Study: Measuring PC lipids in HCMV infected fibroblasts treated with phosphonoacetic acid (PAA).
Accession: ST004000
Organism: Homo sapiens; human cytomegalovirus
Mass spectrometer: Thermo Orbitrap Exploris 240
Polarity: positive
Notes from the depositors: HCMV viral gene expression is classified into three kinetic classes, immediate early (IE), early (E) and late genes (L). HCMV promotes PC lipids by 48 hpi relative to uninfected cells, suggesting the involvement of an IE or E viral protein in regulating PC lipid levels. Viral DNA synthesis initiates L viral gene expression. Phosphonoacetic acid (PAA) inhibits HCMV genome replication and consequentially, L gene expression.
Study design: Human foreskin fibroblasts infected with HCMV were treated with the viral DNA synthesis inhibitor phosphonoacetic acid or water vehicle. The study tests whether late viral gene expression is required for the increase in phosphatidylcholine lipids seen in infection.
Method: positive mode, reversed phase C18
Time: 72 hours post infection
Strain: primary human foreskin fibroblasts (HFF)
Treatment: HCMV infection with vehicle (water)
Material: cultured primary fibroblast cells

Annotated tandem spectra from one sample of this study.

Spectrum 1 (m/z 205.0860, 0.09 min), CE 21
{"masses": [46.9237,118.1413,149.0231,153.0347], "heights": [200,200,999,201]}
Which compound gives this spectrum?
Ion formula C12H13O3+; adduct and structure open.
Possible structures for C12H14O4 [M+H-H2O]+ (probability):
- 11% Monobutyl phthalate, CCCCOC(=O)c1ccccc1C(=O)O
- 89% none of these
Assigned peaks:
- m/z 149.0231 C8H5O3+ (C4H8 lost)

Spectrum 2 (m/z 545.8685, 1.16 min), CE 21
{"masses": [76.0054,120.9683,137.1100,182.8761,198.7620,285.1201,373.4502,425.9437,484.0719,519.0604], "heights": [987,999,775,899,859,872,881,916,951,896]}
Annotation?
No annotation.

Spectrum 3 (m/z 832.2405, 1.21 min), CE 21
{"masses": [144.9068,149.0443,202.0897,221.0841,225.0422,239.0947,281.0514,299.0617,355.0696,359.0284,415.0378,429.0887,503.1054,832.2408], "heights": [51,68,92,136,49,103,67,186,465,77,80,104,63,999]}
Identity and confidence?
No annotation.

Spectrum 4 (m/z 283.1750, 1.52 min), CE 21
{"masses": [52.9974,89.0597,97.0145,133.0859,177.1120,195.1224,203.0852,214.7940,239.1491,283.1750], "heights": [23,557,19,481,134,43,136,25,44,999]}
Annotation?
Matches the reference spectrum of Hexaethylene glycol. Formula C12H26O7, ion [M+H]+, structure OCCOCCOCCOCCOCCOCCO.
Assigned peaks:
- m/z 89.0597 C4H9O2+ (*CCOCCO)
- m/z 133.0859 C6H13O3+ (*CCOCCOCCO)
- m/z 177.1120 C8H17O4+ (*CCOCCOCCOCCO)
- m/z 195.1224 C8H19O5+ (*OCCOCCOCCOCCO)
- m/z 239.1491 C10H23O6+ (C2H4O lost)
- m/z 283.1750 C12H27O7+ precursor

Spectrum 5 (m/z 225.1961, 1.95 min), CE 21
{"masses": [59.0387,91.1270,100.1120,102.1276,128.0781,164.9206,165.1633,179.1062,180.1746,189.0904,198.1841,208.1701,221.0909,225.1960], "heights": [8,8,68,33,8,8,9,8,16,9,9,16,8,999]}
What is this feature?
Ion formula C13H25N2O+; adduct and structure open.
Possible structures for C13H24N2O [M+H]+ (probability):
- 39% Dicyclohexylurea, O=C(NC1CCCCC1)NC1CCCCC1
- 61% none of these
Assigned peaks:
- m/z 100.1120 C6H14N+ (C7H11NO lost)
- m/z 102.1276 C6H16N+ (C7H9NO lost)
- m/z 165.1633 C12H21+ (CH4N2O lost)
- m/z 180.1746 C12H22N+ (CH3NO lost)
- m/z 208.1701 C13H22NO+ (NH3 lost)
- m/z 225.1960 C13H25N2O+ precursor

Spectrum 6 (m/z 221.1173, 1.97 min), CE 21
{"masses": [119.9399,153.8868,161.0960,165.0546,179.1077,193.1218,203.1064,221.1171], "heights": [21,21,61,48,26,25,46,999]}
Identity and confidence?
Ion formula C13H17O3+; adduct and structure open.
Assigned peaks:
- m/z 161.0960 C11H13O+ (C2H4O2 lost)
- m/z 165.0546 C9H9O3+ (C4H8 lost)
- m/z 193.1218 C12H17O2+ (CO lost)
- m/z 203.1064 C13H15O2+ (H2O lost)
- m/z 221.1171 C13H17O3+ precursor

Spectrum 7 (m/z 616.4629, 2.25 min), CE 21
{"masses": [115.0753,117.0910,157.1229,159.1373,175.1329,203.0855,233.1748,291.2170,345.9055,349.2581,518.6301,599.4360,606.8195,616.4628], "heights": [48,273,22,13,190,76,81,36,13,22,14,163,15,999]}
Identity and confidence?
[M+NH4]+ of C30H62O11: PPG (10), CC(O)COC(C)COC(C)COC(C)COC(C)COC(C)COC(C)COC(C)COC(C)COC(C)CO, or an isomer much like it. Likely class: Organooxygen compounds.
Possible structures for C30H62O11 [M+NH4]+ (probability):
- 46% PPG (10), CC(O)COC(C)COC(C)COC(C)COC(C)COC(C)COC(C)COC(C)COC(C)COC(C)CO
- 10% CC(O)COC(C)COC(C)COC(C)COC(C)COCC(C)OCC(C)OCC(C)OCC(C)OCC(C)O
- 44% none of these
Assigned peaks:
- m/z 115.0753 C6H11O2+
- m/z 117.0910 C6H13O2+
- m/z 157.1229 C9H17O2+
- m/z 159.1373 C9H19O2+
- m/z 175.1329 C9H19O3+
- m/z 203.0855 C16H11+
- m/z 233.1748 C12H25O4+
- m/z 291.2170 C15H31O5+
- m/z 599.4360 C30H63O11+ (NH3 lost)
- m/z 616.4628 C30H66NO11+ precursor

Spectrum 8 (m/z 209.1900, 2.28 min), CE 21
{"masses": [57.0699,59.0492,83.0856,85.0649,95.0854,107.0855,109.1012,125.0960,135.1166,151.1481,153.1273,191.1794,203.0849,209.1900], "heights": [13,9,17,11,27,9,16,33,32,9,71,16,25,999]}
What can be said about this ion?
Ion formula C14H25O+; adduct and structure open.
Assigned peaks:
- m/z 57.0699 C4H9+ (C10H16O lost)
- m/z 59.0492 C3H7O+ (C11H18 lost)
- m/z 83.0856 C6H11+ (C8H14O lost)
- m/z 85.0649 C5H9O+ (C9H16 lost)
- m/z 95.0854 C7H11+ (C7H14O lost)
- m/z 107.0855 C8H11+ (C6H14O lost)
- m/z 109.1012 C8H13+ (C6H12O lost)
- m/z 125.0960 C8H13O+ (C6H12 lost)
- m/z 135.1166 C10H15+ (C4H10O lost)
- m/z 151.1481 C11H19+ (C3H6O lost)
- m/z 153.1273 C10H17O+ (C4H8 lost)
- m/z 191.1794 C14H23+ (H2O lost)
- m/z 209.1900 C14H25O+ precursor

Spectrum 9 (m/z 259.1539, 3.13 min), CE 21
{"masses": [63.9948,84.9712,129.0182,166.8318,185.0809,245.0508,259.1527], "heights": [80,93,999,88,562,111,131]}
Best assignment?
Ion formula C13H23O5+; adduct and structure open. May be an in-source fragment.
Assigned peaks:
- m/z 129.0182 C5H5O4+ (C8H18O lost)
- m/z 185.0809 C9H13O4+ (C4H10O lost)
- m/z 259.1527 C13H23O5+ precursor

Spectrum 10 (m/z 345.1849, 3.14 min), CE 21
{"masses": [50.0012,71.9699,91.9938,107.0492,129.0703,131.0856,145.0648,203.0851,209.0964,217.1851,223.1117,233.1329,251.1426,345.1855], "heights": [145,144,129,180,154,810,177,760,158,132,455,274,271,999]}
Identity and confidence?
Tentative composition C24H25O2+.
Assigned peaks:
- m/z 107.0492 C7H7O+
- m/z 129.0703 C10H9+
- m/z 131.0856 C10H11+
- m/z 145.0648 C10H9O+
- m/z 203.0851 C16H11+ (C8H14O2 lost)
- m/z 209.0964 C15H13O+ (C9H12O lost)
- m/z 223.1117 C16H15O+ (C8H10O lost)
- m/z 233.1329 C18H17+ (C6H8O2 lost)
- m/z 251.1426 C18H19O+ (C6H6O lost)
- m/z 345.1855 C24H25O2+ precursor

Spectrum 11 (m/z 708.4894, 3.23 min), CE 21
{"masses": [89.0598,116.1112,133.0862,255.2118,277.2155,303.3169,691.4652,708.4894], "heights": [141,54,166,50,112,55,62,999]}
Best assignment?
Ion C36H70NO12+, likely [M+NH4]+ of C36H66O12; structure open.
Possible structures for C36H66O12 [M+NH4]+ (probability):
- 42% CCCCCCCCc1ccc(OCCOCCOCCOCCOCCOCCOCCOCCOCCOCCOCCO)cc1
- 36% Octoxynol-11, CC(C)(C)CC(C)(C)c1ccc(OCCOCCOCCOCCOCCOCCOCCOCCOCCOCCOCCO)cc1
- 22% none of these
Assigned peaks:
- m/z 89.0598 C4H9O2+
- m/z 133.0862 C6H13O3+
- m/z 277.2155 C18H29O2+
- m/z 708.4894 C36H70NO12+ precursor

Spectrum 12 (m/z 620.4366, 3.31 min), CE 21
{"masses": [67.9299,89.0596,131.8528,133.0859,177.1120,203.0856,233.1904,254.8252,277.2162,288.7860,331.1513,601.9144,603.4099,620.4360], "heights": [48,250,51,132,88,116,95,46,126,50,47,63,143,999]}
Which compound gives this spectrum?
Tentative composition C32H62NO10+.
Possible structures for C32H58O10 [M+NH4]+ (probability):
- 12% CCCCCCCCc1ccc(OCCOCCOCCOCCOCCOCCOCCOCCOCCO)cc1
- 88% none of these
Assigned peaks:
- m/z 89.0596 C4H9O2+
- m/z 133.0859 C6H13O3+
- m/z 177.1120 C8H17O4+
- m/z 203.0856 C16H11+
- m/z 233.1904 C16H25O+
- m/z 277.2162 C18H29O2+
- m/z 603.4099 C32H59O10+ (NH3 lost)
- m/z 620.4360 C32H62NO10+ precursor
